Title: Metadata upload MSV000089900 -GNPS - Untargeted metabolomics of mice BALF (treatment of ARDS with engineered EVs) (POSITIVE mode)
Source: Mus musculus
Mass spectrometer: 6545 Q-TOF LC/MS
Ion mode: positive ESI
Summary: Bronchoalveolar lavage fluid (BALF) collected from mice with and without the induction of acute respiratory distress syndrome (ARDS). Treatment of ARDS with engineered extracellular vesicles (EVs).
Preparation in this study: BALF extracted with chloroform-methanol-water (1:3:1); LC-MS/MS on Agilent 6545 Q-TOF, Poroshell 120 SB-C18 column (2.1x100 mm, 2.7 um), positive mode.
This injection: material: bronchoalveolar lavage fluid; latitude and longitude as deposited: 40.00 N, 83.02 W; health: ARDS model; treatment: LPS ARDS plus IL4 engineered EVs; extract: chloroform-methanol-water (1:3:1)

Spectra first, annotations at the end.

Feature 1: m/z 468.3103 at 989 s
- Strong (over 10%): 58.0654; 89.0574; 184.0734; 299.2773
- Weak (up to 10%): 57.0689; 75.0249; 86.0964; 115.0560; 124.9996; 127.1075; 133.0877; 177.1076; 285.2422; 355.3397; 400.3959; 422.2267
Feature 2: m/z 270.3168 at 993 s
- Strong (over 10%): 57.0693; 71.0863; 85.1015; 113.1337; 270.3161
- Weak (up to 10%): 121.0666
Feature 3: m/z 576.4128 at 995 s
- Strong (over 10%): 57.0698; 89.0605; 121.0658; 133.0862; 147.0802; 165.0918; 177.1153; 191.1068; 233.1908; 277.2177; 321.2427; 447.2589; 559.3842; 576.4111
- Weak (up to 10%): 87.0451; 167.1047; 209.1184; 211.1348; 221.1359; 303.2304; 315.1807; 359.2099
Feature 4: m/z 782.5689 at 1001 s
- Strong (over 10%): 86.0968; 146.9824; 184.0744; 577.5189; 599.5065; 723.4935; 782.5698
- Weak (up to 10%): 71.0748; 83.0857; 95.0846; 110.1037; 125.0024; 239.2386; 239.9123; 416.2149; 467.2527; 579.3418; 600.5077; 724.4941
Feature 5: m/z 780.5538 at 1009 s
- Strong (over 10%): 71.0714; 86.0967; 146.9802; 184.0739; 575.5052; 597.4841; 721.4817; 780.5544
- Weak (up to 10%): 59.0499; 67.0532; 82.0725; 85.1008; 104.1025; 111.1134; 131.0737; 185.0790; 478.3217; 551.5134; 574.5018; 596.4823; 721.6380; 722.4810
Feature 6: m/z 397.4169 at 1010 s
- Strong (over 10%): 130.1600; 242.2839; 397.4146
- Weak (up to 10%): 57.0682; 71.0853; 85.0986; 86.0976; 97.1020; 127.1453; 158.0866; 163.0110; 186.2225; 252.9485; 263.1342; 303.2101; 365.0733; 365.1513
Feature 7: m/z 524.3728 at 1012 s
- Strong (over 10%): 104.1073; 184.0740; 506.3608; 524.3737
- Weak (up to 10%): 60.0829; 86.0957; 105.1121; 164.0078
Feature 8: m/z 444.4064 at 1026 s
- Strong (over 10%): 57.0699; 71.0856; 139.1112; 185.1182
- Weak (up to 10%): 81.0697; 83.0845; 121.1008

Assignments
1 (468.3103): Composition C22H47NO7P+; not identified further. Likely class: Glycerophospholipids. Confidence 0.96.
Peaks: 58.0654 C3H8N+; 86.0964 C5H12N+; 184.0734 C5H15NO4P+
2 (270.3168): Composition C18H40N+; not identified further. Likely class: Organonitrogen compounds. May be an in-source fragment. Confidence 1.00.
Peaks: 57.0693 C4H9+; 71.0863 C5H11+; 85.1015 C6H13+; 113.1337 C8H17+; 270.3161 precursor
3 (576.4128): Composition C30H58NO9+; not identified further.
Peaks: 57.0698 C4H9+; 87.0451 C4H7O2+; 89.0605 C4H9O2+; 121.0658 C8H9O+; 133.0862 C6H13O3+; 147.0802 C10H11O+; 165.0918 C10H13O2+; 177.1153 C11H15NO+•; 191.1068 C12H15O2+; 209.1184 C12H17O3+; 211.1348 C12H19O3+; 233.1908 C16H25O+; 277.2177 C18H29O2+; 315.1807 C16H27O6+; 447.2589 C22H39O9+; 559.3842 C30H55O9+ (NH3 lost); 576.4111 precursor
4 (782.5689): Lipid PC 34:1 (C42H82NO8P, [M+Na]+); chains and positions are not fixed.
Peaks: 83.0857 C6H11+; 86.0968 C5H12N+; 146.9824 C2H5NaO4P+; 239.2386 C16H31O+; 467.2527 C23H41NaO6P+; 723.4935 C39H73NaO8P+ (C3H9N lost); 782.5698 precursor
5 (780.5538): Ion C42H80NNaO8P+, likely [M+Na]+ of C42H80NO8P; structure open. Likely class: Glycerophospholipids.
Peaks: 59.0499 C3H7O+; 85.1008 C6H13+; 86.0967 C5H12N+; 574.5018 C40H64NO+; 721.4817 C39H71NaO8P+ (C3H9N lost); 780.5544 precursor
6 (397.4169): Ion C25H53N2O+, likely [M+H]+ of C25H52N2O; structure open. Likely class: Organic carbonic acids and derivatives. Confidence 0.96.
Candidates for C25H52N2O [M+H]+, with the chance of each: 21% CCCCCCCCCCCCCCCCNC(=O)NCCCCCCCC (in silico); 4% 1,1,3-tris(2-ethylhexyl)urea, CCCCC(CC)CNC(=O)N(CC(CC)CCCC)CC(CC)CCCC; 75% not listed
Peaks: 71.0853 C5H11+; 86.0976 C5H12N+; 97.1020 C7H13+; 130.1600 C8H20N+; 186.2225 C12H28N+; 242.2839 C16H36N+; 397.4146 precursor
7 (524.3728): [M+H]+ of LPC 18:0, C26H54NO7P (rule-based lipid annotation).
Peaks: 86.0957 C5H12N+; 104.1073 C5H14NO+; 184.0740 C5H15NO4P+; 506.3608 C26H53NO6P+ (H2O lost); 524.3737 precursor
8 (444.4064): Ion C26H54NO4+, likely [M+NH4]+ of C26H50O4; structure open. Likely class: Fatty Acyls. Confidence 0.93.
Candidates for C26H50O4 [M+NH4]+, with the chance of each: 10% bis (2ethylhexyl) sebacate, CCCCC(CC)COC(=O)CCCCCCCCC(=O)OCC(CC)CCCC; 3% bis(2,2,4-trimethylpentyl) decanedioate, CC(C)CC(C)(C)COC(=O)CCCCCCCCC(=O)OCC(C)(C)CC(C)C; 87% not listed
Peaks: 57.0699 C4H9+; 71.0856 C5H11+; 121.1008 C9H13+; 139.1112 C9H15O+; 185.1182 C10H17O3+
